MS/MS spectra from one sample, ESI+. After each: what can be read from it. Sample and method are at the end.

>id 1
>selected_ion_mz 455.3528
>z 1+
55.0545, int 7 [C4H7+];
69.0698, int 8 [C5H9+];
81.0699, int 10 [C6H9+];
83.0855, int 5 [C6H11+];
91.0541, int 5 [C7H7+];
93.0698, int 7 [C7H9+];
95.0856, int 12 [C7H11+];
105.0700, int 6 [C8H9+];
107.0856, int 17 [C8H11+];
109.1014, int 12 [C8H13+];
119.0854, int 5 [C9H11+];
121.0647, int 7 [C8H9O+];
149.0596, int 5 [C9H9O2+];
175.0755, int 11 [C11H11O2+];
289.1797, int 8 [C18H25O3+];
315.1950, int 6 [C20H27O3+];
315.2323, int 6 [C21H31O2+];
455.3518, int 100 [C30H47O3+ (precursor)]
-> The ion is C30H47O3+. Estimated probability 1.00. Eluted at 8.6 min.

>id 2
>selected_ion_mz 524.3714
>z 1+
55.0545, int 10 [C4H7+];
60.0809, int 13 [C3H10N+];
67.0543, int 7 [C5H7+];
69.0699, int 12 [C5H9+];
81.0699, int 11 [C6H9+];
83.0855, int 10 [C6H11+];
86.0964, int 45 [C5H12N+];
88.0394, int 28 [C3H6NO2+];
95.0857, int 11 [C7H11+];
98.9843, int 14 [H4O4P+];
104.1071, int 100 [C5H14NO+];
106.0499, int 10 [C3H8NO3+];
125.0000, int 23 [C2H6O4P+];
165.0910, int 9 [C10H13O2+];
184.0734, int 92 [C5H15NO4P+];
339.2890, int 43 [C21H39O3+];
506.3578, int 8 [C26H53NO6P+ (H2O lost)];
524.3702, int 44 [C26H55NO7P+ (precursor)]
-> LPC 18:0, C26H54NO7P, [M+H]+; lysophosphatidylcholine by its class-specific fragments. Branching and the place of the chain on the backbone are not determined. Eluted at 8.6 min.

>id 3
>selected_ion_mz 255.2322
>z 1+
55.0546, int 75 [C4H7+];
57.0702, int 93 [C4H9+];
67.0544, int 28 [C5H7+];
69.0700, int 100 [C5H9+];
71.0856, int 55 [C5H11+];
81.0699, int 58 [C6H9+];
83.0856, int 76 [C6H11+];
93.0699, int 46 [C7H9+];
95.0856, int 44 [C7H11+];
97.0650, int 26 [C6H9O+];
97.1013, int 53 [C7H13+];
107.0856, int 34 [C8H11+];
109.1014, int 24 [C8H13+];
121.1015, int 38 [C9H13+];
135.1169, int 45 [C10H15+];
149.1326, int 35;
219.2107, int 54 [C16H27+ (2 H2O lost)];
237.2210, int 30 [C16H29O+ (H2O lost)]
-> The ion is C16H31O2+. Estimated probability 1.00. Eluted at 8.6 min.

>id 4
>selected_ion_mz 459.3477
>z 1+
55.0546, int 11 [C4H7+];
69.0700, int 16 [C5H9+];
81.0700, int 13 [C6H9+];
83.0856, int 7 [C6H11+];
95.0857, int 11 [C7H11+];
97.1015, int 6 [C7H13+];
107.0856, int 6 [C8H11+];
109.1013, int 9 [C8H13+];
137.0964, int 8 [C9H13O+];
149.0963, int 15 [C10H13O+];
163.1119, int 7 [C11H15O+];
165.0912, int 100 [C10H13O2+];
177.0910, int 9 [C11H13O2+];
191.1067, int 8 [C12H15O2+];
205.1226, int 14 [C13H17O2+];
413.3438, int 7;
441.3365, int 19 [C29H45O3+ (H2O lost)];
459.3459, int 8 [C29H47O4+ (precursor)]
-> The ion is C29H47O4+. Estimated probability 1.00. Eluted at 8.6 min.

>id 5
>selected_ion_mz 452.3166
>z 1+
67.0544, int 9 [C5H7+];
79.0542, int 9 [C6H7+];
81.0699, int 9 [C6H9+];
91.0544, int 12 [C7H7+];
93.0699, int 9 [C7H9+];
95.0857, int 6 [C7H11+];
103.0544, int 4 [C8H7+];
105.0701, int 8 [C8H9+];
119.0860, int 8 [C9H11+];
120.0809, int 100 [C8H10N+];
133.1013, int 5 [C10H13+];
166.0865, int 33 [C9H12NO2+];
203.1796, int 5 [C15H23+];
269.2271, int 4 [C20H29+];
287.2372, int 7 [C20H31O+]
-> Likely formula C29H41NO3 ([M+H]+, ion C29H42NO3+). Estimated probability 0.99. Eluted at 8.6 min.

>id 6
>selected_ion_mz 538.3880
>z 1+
57.0701, int 9 [C4H9+];
60.0810, int 15 [C3H10N+];
71.0856, int 10 [C5H11+];
81.0699, int 4 [C6H9+];
86.0964, int 41 [C5H12N+];
95.0856, int 5 [C7H11+];
104.1071, int 100 [C5H14NO+];
124.9999, int 24 [C2H6O4P+];
184.0734, int 88 [C5H15NO4P+];
264.2682, int 5 [C18H34N+];
267.2682, int 4 [C18H35O+];
341.3046, int 15 [C21H41O3+];
520.3769, int 9 [C27H55NO6P+ (H2O lost)];
538.3864, int 40 [C27H57NO7P+ (precursor)]
-> [M+H]+ of LPC 19:0, C27H56NO7P (rule-based lipid annotation). Branching and the place of the chain on the backbone are not determined. Eluted at 8.6 min.

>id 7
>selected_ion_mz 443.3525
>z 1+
55.0545, int 18 [C4H7+];
67.0544, int 19 [C5H7+];
69.0699, int 47 [C5H9+];
81.0699, int 52 [C6H9+];
83.0855, int 19 [C6H11+];
93.0699, int 22 [C7H9+];
95.0856, int 56 [C7H11+];
105.0696, int 15 [C8H9+];
107.0856, int 24 [C8H11+];
109.1012, int 41 [C8H13+];
119.0855, int 18 [C9H11+];
121.1016, int 22 [C9H13+];
123.1169, int 26 [C9H15+];
135.1169, int 17 [C10H15+];
149.0962, int 18;
165.0911, int 100 [C10H13O2+];
425.3401, int 17 [C29H45O2+ (H2O lost)];
443.3477, int 40 [C29H47O3+ (precursor)]
-> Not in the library, but it fragments like ergocalciferol (C=C1CCC(O)CC1=CC=C1CCCC2(C)C1CCC2C(C)C=CC(C)C(C)C) offset by +46.0055 = +CH2O2. That gives C29H46O3 ([M+H]+). Treat the relationship as a lead only. Eluted at 8.7 min.

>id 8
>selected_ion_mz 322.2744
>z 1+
55.0546, int 68 [C4H7+];
57.0701, int 29 [C4H9+];
67.0544, int 42 [C5H7+];
69.0700, int 100 [C5H9+];
81.0700, int 68 [C6H9+];
83.0856, int 81 [C6H11+];
93.0700, int 31 [C7H9+];
95.0856, int 59 [C7H11+];
97.1013, int 65 [C7H13+];
107.0856, int 20 [C8H11+];
109.1013, int 29 [C8H13+];
111.1171, int 32 [C8H15+];
121.1012, int 26 [C9H13+];
123.1169, int 19 [C9H15+];
133.1013, int 27 [C10H13+];
161.1329, int 19 [C12H17+];
245.2264, int 48 [C18H29+ (C2H7NO2 lost)];
263.2369, int 55 [C18H31O+ (C2H5NO lost)]
-> The ion is C20H36NO2+. Estimated probability 0.97. Eluted at 8.7 min.

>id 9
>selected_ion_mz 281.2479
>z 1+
55.0545, int 68 [C4H7+];
57.0701, int 31 [C4H9+];
67.0544, int 33 [C5H7+];
69.0700, int 100 [C5H9+];
71.0855, int 18 [C5H11+];
81.0699, int 56 [C6H9+];
83.0855, int 73 [C6H11+];
93.0700, int 25 [C7H9+];
95.0856, int 55 [C7H11+];
97.1012, int 68 [C7H13+];
107.0856, int 21 [C8H11+];
109.1013, int 35 [C8H13+];
111.1169, int 33 [C8H15+];
119.0855, int 18 [C9H11+];
133.1013, int 26 [C10H13+];
147.1172, int 20 [C11H15+];
245.2262, int 52 [C18H29+ (2 H2O lost)];
263.2368, int 50 [C18H31O+ (H2O lost)]
-> The ion is C18H33O2+. Class: Fatty Acyls. Estimated probability 1.00. Eluted at 8.8 min.

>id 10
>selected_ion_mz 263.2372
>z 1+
55.0545, int 18 [C4H7+];
57.0702, int 18 [C4H9+];
67.0543, int 74 [C5H7+];
69.0699, int 22 [C5H9+];
81.0699, int 99 [C6H9+];
91.0544, int 22 [C7H7+];
93.0699, int 30 [C7H9+];
95.0855, int 90 [C7H11+];
105.0700, int 16 [C8H9+];
107.0856, int 18 [C8H11+];
109.1013, int 55 [C8H13+];
119.0854, int 21 [C9H11+];
121.1013, int 21 [C9H13+];
123.1171, int 21 [C9H15+];
133.1012, int 24 [C10H13+];
147.1169, int 19 [C11H15+];
245.2263, int 48 [C18H29+ (H2O lost)];
263.2366, int 100 [C18H31O+ (precursor)]
-> The ion is C18H31O+. Estimated probability 1.00. Eluted at 8.8 min.

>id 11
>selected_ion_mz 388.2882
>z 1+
56.0498, int 45 [C3H6N+];
57.0702, int 11 [C4H9+];
61.0109, int 18 [C2H5S+];
71.0856, int 8 [C5H11+];
95.0856, int 5 [C7H11+];
102.0551, int 8 [C4H8NO2+];
104.0529, int 86 [C4H10NS+];
133.0319, int 41 [C5H9O2S+];
150.0585, int 100 [C5H12NO2S+];
340.2840, int 14 [C20H38NO3+ (CH4S lost)]
-> Putatively Met-C16:0 (C21H41NO3S, [M+H]+): CCCCCCCCCCCCCCCC(=O)NC(CCSC)C(=O)O The spectrum does not place double bonds or branches. Eluted at 8.8 min.

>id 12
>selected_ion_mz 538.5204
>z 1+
56.0497, int 5 [C3H6N+];
57.0702, int 8 [C4H9+];
67.0544, int 6 [C5H7+];
69.0700, int 4 [C5H9+];
71.0855, int 4 [C5H11+];
79.0543, int 4 [C6H7+];
81.0699, int 9 [C6H9+];
82.0652, int 20 [C5H8N+];
93.0698, int 5 [C7H9+];
95.0856, int 7 [C7H11+];
96.0809, int 4 [C6H10N+];
252.2685, int 7 [C17H34N+];
264.2685, int 100 [C18H34N+];
282.2792, int 8 [C18H36NO+];
341.3039, int 7 [C21H41O3+];
520.5100, int 10 [C34H66NO2+ (H2O lost)]
-> Lipid: Cer 18:1;O2/16:0 (C34H67NO3, [M+H]+). Eluted at 8.8 min.

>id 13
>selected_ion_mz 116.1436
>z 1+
70.0652, int 12;
72.0808, int 6 [C4H10N+ (C3H8 lost)];
74.0964, int 46 [C4H12N+ (C3H6 lost)];
75.0553, int 2;
98.0966, int 5;
116.1435, int 100 [C7H18N+ (precursor)]
-> Likely formula C7H17N ([M+H]+, ion C7H18N+). Estimated probability 0.97. Eluted at 8.8 min.
Candidates for C7H17N [M+H]+, with the chance of each: 0.10 N,N-diethylpropan-2-amine, CCN(CC)C(C)C; 0.06 CCCN(CC)CC; 0.84 other

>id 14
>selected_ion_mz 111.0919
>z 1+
68.0496, int 2 [C4H6N+ (C2H5N lost)];
69.0447, int 1 [C3H5N2+ (C3H6 lost)];
70.0652, int 21 [C4H8N+ (C2H3N lost)];
83.0603, int 2 [C4H7N2+ (C2H4 lost)];
84.0806, int 1 [C5H10N+ (HCN lost)];
88.0044, int 2;
93.0448, int 2;
94.0651, int 1 [C6H8N+ (NH3 lost)];
96.0683, int 1;
97.0096, int 2;
111.0918, int 100 [C6H11N2+ (precursor)]
-> The ion is C6H11N2+. Estimated probability 1.00. Eluted at 8.8 min.

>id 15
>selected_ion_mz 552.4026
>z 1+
60.0810, int 15 [C3H10N+];
71.0731, int 5;
86.0964, int 55 [C5H12N+];
104.1070, int 100 [C5H14NO+];
124.9999, int 27 [C2H6O4P+];
184.0734, int 96 [C5H15NO4P+];
534.3921, int 7 [C28H57NO6P+ (H2O lost)];
552.4023, int 32 [C28H59NO7P+ (precursor)]
-> lysophosphatidylcholine; LPC 20:0; C28H58NO7P; [M+H]+. The spectrum gives chain length, not branching or attachment site. Eluted at 8.8 min.

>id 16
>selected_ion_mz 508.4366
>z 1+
55.0545, int 7 [C4H7+];
57.0702, int 6 [C4H9+];
69.0699, int 26 [C5H9+];
81.0700, int 7 [C6H9+];
83.0855, int 11 [C6H11+];
95.0858, int 5 [C7H11+];
97.1013, int 5 [C7H13+];
109.1012, int 5 [C8H13+];
137.0961, int 4 [C9H13O+];
149.0961, int 6 [C10H13O+];
163.1116, int 5 [C11H15O+];
165.0911, int 95 [C10H13O2+];
177.0910, int 6 [C11H13O2+];
191.1072, int 5 [C12H15O2+];
203.1071, int 5 [C13H15O2+];
205.1223, int 12 [C13H17O2+];
427.3567, int 100 [C29H47O2+ (C2H11NO2 lost)];
445.3676, int 4 [C29H49O3+ (C2H9NO lost)]
-> The ion is C31H58NO4+. Estimated probability 1.00. Eluted at 8.9 min.

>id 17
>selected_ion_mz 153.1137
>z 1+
59.0606, int 5 [C2H7N2+ (C5H6N2 lost)];
68.0497, int 8 [C4H6N+ (C3H7N3 lost)];
69.0448, int 6 [C3H5N2+ (C4H8N2 lost)];
70.0652, int 33 [C4H8N+ (C3H5N3 lost)];
71.0605, int 10 [C3H7N2+ (C4H6N2 lost)];
72.0808, int 9 [C4H10N+ (C3H3N3 lost)];
85.0761, int 16 [C4H9N2+ (C3H4N2 lost)];
95.0605, int 23 [C5H7N2+ (C2H6N2 lost)];
109.0761, int 4 [C6H9N2+ (CH4N2 lost)];
110.0714, int 32 [C5H8N3+ (C2H5N lost)];
111.0795, int 22;
111.0917, int 27 [C6H11N2+ (CH2N2 lost)];
112.0870, int 100 [C5H10N3+ (C2H3N lost)];
126.1027, int 7 [C6H12N3+ (HCN lost)];
136.0870, int 22 [C7H10N3+ (NH3 lost)];
153.1135, int 70 [C7H13N4+ (precursor)]
-> The ion is C7H13N4+. Estimated probability 1.00. Eluted at 8.9 min.

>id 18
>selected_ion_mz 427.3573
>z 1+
55.0546, int 9 [C4H7+];
57.0702, int 6 [C4H9+];
67.0543, int 4 [C5H7+];
69.0700, int 24 [C5H9+];
81.0700, int 8 [C6H9+];
83.0856, int 12 [C6H11+];
95.0855, int 5 [C7H11+];
97.1014, int 5 [C7H13+];
109.1015, int 6 [C8H13+];
137.0961, int 7 [C9H13O+];
149.0964, int 6 [C10H13O+];
163.1118, int 4 [C11H15O+];
165.0913, int 100 [C10H13O2+];
177.0906, int 5 [C11H13O2+];
191.1072, int 5 [C12H15O2+];
205.1227, int 8 [C13H17O2+];
427.3567, int 14 [C29H47O2+ (precursor)]
-> The ion is C29H47O2+. Estimated probability 0.99. Eluted at 8.9 min.

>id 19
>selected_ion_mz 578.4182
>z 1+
60.0810, int 17 [C3H10N+];
71.0731, int 7;
86.0964, int 56 [C5H12N+];
104.1070, int 100 [C5H14NO+];
124.9999, int 28 [C2H6O4P+];
184.0734, int 90 [C5H15NO4P+];
560.4069, int 6 [C30H59NO6P+ (H2O lost)];
578.4182, int 26 [C30H61NO7P+ (precursor)]
-> lysophosphatidylcholine; LPC 22:1; C30H60NO7P; [M+H]+. Eluted at 8.9 min.

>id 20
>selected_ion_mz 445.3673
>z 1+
55.0544, int 13 [C4H7+];
57.0701, int 6 [C4H9+];
69.0699, int 25 [C5H9+];
81.0698, int 8 [C6H9+];
83.0854, int 12 [C6H11+];
95.0854, int 8 [C7H11+];
97.1011, int 8 [C7H13+];
109.1011, int 6 [C8H13+];
137.0962, int 8 [C9H13O+];
149.0959, int 10 [C10H13O+];
151.0753, int 13 [C9H11O2+];
163.1115, int 8 [C11H15O+];
165.0909, int 100 [C10H13O2+];
177.0910, int 10 [C11H13O2+];
191.1064, int 9 [C12H15O2+];
203.1065, int 7 [C13H15O2+];
205.1221, int 13 [C13H17O2+];
427.3575, int 12 [C29H47O2+ (H2O lost)]
-> The ion is C29H49O3+. Estimated probability 1.00. Eluted at 8.9 min.

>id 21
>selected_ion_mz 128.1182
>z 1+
59.0605, int 8 [C2H7N2+ (C4H7N lost)];
70.0651, int 63 [C4H8N+ (C2H6N2 lost)];
85.0759, int 30 [C4H9N2+ (C2H5N lost)];
111.0916, int 100 [C6H11N2+ (NH3 lost)];
128.1181, int 14 [C6H14N3+ (precursor)]
-> Likely formula C6H13N3 ([M+H]+, ion C6H14N3+). Estimated probability 0.91. Eluted at 9.0 min.
Candidates for C6H13N3 [M+H]+, with the chance of each: 0.23 2-(2-methyl-4,5-dihydroimidazol-1-yl)ethanamine, CC1=NCCN1CCN; 0.06 (2-methyl-1,4,5,6-tetrahydropyrimidin-6-yl)methanamine, CC1=NCCC(CN)N1; 0.04 2,6-dimethyl-1,4,5,6-tetrahydropyrimidin-4-amine, CC1=NC(N)CC(C)N1; 0.67 other

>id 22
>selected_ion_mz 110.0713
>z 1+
54.0341, int 2 [C3H4N+ (C2H4N2 lost)];
56.0497, int 1 [C3H6N+ (C2H2N2 lost)];
67.0291, int 1 [C3H3N2+ (C2H5N lost)];
68.0496, int 7 [C4H6N+ (CH2N2 lost)];
69.0447, int 26 [C3H5N2+ (C2H3N lost)];
77.9986, int 1;
81.0445, int 4 [C4H5N2+ (CH3N lost)];
83.0603, int 5 [C4H7N2+ (HCN lost)];
87.0040, int 11;
93.0447, int 5 [C5H5N2+ (NH3 lost)];
96.0094, int 1;
110.0713, int 100 [C5H8N3+ (precursor)]
-> The ion is C5H8N3+. Estimated probability 1.00. Eluted at 9.0 min.

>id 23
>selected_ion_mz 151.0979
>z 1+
68.0496, int 5 [C4H6N+ (C3H5N3 lost)];
69.0447, int 10 [C3H5N2+ (C4H6N2 lost)];
83.0602, int 8 [C4H7N2+ (C3H4N2 lost)];
93.0447, int 5 [C5H5N2+ (C2H6N2 lost)];
109.0761, int 5 [C6H9N2+ (CH2N2 lost)];
110.0712, int 39 [C5H8N3+ (C2H3N lost)];
111.0790, int 100;
124.0869, int 11 [C6H10N3+ (HCN lost)];
134.0710, int 11 [C7H8N3+ (NH3 lost)];
151.0976, int 59 [C7H11N4+ (precursor)]
-> The ion is C7H11N4+. Estimated probability 0.99. Eluted at 9.1 min.

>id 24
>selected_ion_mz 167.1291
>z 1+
56.0497, int 6 [C3H6N+];
59.0605, int 8 [C2H7N2+];
68.0496, int 5 [C4H6N+ (C4H9N3 lost)];
70.0651, int 6 [C4H8N+ (C4H7N3 lost)];
82.0650, int 7 [C5H8N+ (C3H7N3 lost)];
83.0602, int 6 [C4H7N2+ (C4H8N2 lost)];
85.0761, int 7 [C4H9N2+ (C4H6N2 lost)];
109.0760, int 22 [C6H9N2+ (C2H6N2 lost)];
110.0838, int 5;
111.0917, int 5 [C6H11N2+ (C2H4N2 lost)];
112.0869, int 5 [C5H10N3+ (C3H5N lost)];
120.0810, int 7;
121.0841, int 54;
124.0869, int 11 [C6H10N3+ (C2H5N lost)];
125.0821, int 100 [C5H9N4+ (C3H6 lost)];
126.1023, int 9 [C6H12N3+ (C2H3N lost)];
150.1024, int 18 [C8H12N3+ (NH3 lost)];
167.1290, int 25 [C8H15N4+ (precursor)]
-> The ion is C8H15N4+. Estimated probability 0.98. Eluted at 9.1 min.

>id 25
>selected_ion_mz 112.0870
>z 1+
54.0340, int 3 [C3H4N+ (C2H6N2 lost)];
56.0496, int 3 [C3H6N+ (C2H4N2 lost)];
58.0653, int 1 [C3H8N+ (C2H2N2 lost)];
59.0605, int 2 [C2H7N2+ (C3H3N lost)];
68.0494, int 4 [C4H6N+ (CH4N2 lost)];
69.0447, int 1 [C3H5N2+ (C2H5N lost)];
69.0698, int 1;
70.0651, int 17 [C4H8N+ (CH2N2 lost)];
71.0603, int 16 [C3H7N2+ (C2H3N lost)];
81.0447, int 1 [C4H5N2+ (CH5N lost)];
83.0603, int 5 [C4H7N2+ (CH3N lost)];
85.0759, int 8 [C4H9N2+ (HCN lost)];
95.0239, int 1;
95.0603, int 9 [C5H7N2+ (NH3 lost)];
97.0636, int 1;
112.0869, int 100 [C5H10N3+ (precursor)]
-> The ion is C5H10N3+. Estimated probability 1.00. Eluted at 9.2 min.

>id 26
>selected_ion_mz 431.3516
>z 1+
55.0544, int 8 [C4H7+];
57.0701, int 9 [C4H9+];
69.0699, int 18 [C5H9+];
81.0697, int 9 [C6H9+];
83.0853, int 9 [C6H11+];
95.0855, int 12 [C7H11+];
97.1009, int 6 [C7H13+];
123.0803, int 8 [C8H11O+];
135.0804, int 7 [C9H11O+];
149.0962, int 9 [C10H13O+];
151.0752, int 100 [C9H11O2+];
165.0907, int 16 [C10H13O2+];
177.0905, int 17 [C11H13O2+];
189.0910, int 8 [C12H13O2+];
191.1064, int 29 [C12H15O2+];
203.1066, int 7 [C13H15O2+];
205.1224, int 14 [C13H17O2+];
413.3428, int 10 [C28H45O2+ (H2O lost)]
-> The ion is C28H47O3+. Class: Prenol lipids. Estimated probability 1.00. Eluted at 9.2 min.

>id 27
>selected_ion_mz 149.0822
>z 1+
67.0291, int 100 [C3H3N2+ (C4H6N2 lost)];
107.0602, int 4 [C6H7N2+ (CH2N2 lost)];
108.0567, int 5;
108.0684, int 15 [C6H8N2+•];
109.0759, int 5 [C6H9N2+ (CN2 lost)];
122.0711, int 10 [C6H8N3+ (HCN lost)];
149.0820, int 15 [C7H9N4+ (precursor)]
-> The ion is C7H9N4+. Estimated probability 1.00. Eluted at 9.2 min.

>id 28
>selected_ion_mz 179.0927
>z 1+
56.0133, int 7 [C2H2NO+];
68.0495, int 17 [C4H6N+];
69.0447, int 6 [C3H5N2+];
95.0603, int 36 [C5H7N2+ (C3H4N2O lost)];
97.0396, int 7 [C4H5N2O+ (C4H6N2 lost)];
97.0762, int 4 [C5H9N2+ (C3H2N2O lost)];
110.0711, int 7 [C5H8N3+ (C3H3NO lost)];
120.0556, int 8 [C6H6N3+ (C2H5NO lost)];
136.0868, int 6 [C7H10N3+ (HNCO lost)];
137.0821, int 100 [C6H9N4+ (C2H2O lost)];
138.0661, int 4 [C6H8N3O+ (C2H3N lost)];
138.1023, int 8;
179.0925, int 23 [C8H11N4O+ (precursor)]
-> The ion is C8H11N4O+. Estimated probability 1.00. Eluted at 9.2 min.

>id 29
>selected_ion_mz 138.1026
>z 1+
54.0339, int 4 [C3H4N+ (C4H8N2 lost)];
56.0497, int 85 [C3H6N+ (C4H6N2 lost)];
68.0496, int 7 [C4H6N+ (C3H6N2 lost)];
69.0446, int 8 [C3H5N2+ (C4H7N lost)];
70.0651, int 9 [C4H8N+ (C3H4N2 lost)];
80.0493, int 6 [C5H6N+ (C2H6N2 lost)];
81.0447, int 7 [C4H5N2+ (C3H7N lost)];
82.0649, int 6 [C5H8N+ (C2H4N2 lost)];
83.0603, int 8 [C4H7N2+ (C3H5N lost)];
94.0650, int 6 [C6H8N+ (CH4N2 lost)];
95.0602, int 19 [C5H7N2+ (C2H5N lost)];
96.0555, int 16 [C4H6N3+ (C3H6 lost)];
97.0396, int 9;
97.0760, int 30 [C5H9N2+ (C2H3N lost)];
111.0550, int 4;
111.0914, int 6 [C6H11N2+ (HCN lost)];
121.0760, int 18 [C7H9N2+ (NH3 lost)];
138.1024, int 100 [C7H12N3+ (precursor)]
-> The ion is C7H12N3+. Estimated probability 1.00. Eluted at 9.3 min.

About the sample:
Organism: Mus musculus
Acquired on: Q Exactive
Dataset: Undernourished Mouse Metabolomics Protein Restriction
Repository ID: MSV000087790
